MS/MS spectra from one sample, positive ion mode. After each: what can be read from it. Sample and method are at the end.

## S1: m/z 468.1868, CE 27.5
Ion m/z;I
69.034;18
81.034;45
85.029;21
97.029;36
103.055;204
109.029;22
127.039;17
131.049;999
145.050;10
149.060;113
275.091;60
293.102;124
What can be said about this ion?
Ion C22H30NO10+, likely [M+NH4]+ of C22H26O10; structure open.
Fragment ions: 293.102 C15H17O6+; 275.091 C15H15O5+; 149.060 C9H9O2+; 131.049 C9H7O+; 103.055 C8H7+; 81.034 C5H5O+
Ranked candidates for C22H26O10 [M+NH4]+: O=C(C=Cc1ccccc1)OCC1OC(OC2CC(C(=O)O)=CCC2O)C(O)C(O)C1O (in silico): 12%; other: 88%

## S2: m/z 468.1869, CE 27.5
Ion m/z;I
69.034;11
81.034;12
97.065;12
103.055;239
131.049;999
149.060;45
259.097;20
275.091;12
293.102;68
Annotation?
Ion C22H30NO10+, likely [M+NH4]+ of C22H26O10; structure open.
Fragment ions: 293.102 C15H17O6+; 149.060 C9H9O2+; 131.049 C9H7O+; 103.055 C8H7+
Ranked candidates for C22H26O10 [M+NH4]+: O=C(C=Cc1ccccc1)OCC1OC(OC2CC(C(=O)O)=CCC2O)C(O)C(O)C1O (in silico): 12%; other: 88%

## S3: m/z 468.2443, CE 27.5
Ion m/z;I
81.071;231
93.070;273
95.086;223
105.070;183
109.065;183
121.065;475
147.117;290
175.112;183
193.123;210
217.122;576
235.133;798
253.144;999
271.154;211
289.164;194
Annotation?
Ion C20H38NO11+, likely [M+NH4]+ of C20H34O11; structure open.
Fragment ions: 289.164 C14H25O6+; 271.154 C14H23O5+; 253.144 C14H21O4+; 235.133 C14H19O3+; 217.122 C14H17O2+; 193.123 C12H17O2+; 175.112 C12H15O+; 147.117 C11H15+; 121.065 C8H9O+; 109.065 C7H9O+; 105.070 C8H9+; 95.086 C7H11+; 93.070 C7H9+; 81.071 C6H9+

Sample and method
Source given for the study: Salix chienii
Mass spectrometer: Q Exactive
Data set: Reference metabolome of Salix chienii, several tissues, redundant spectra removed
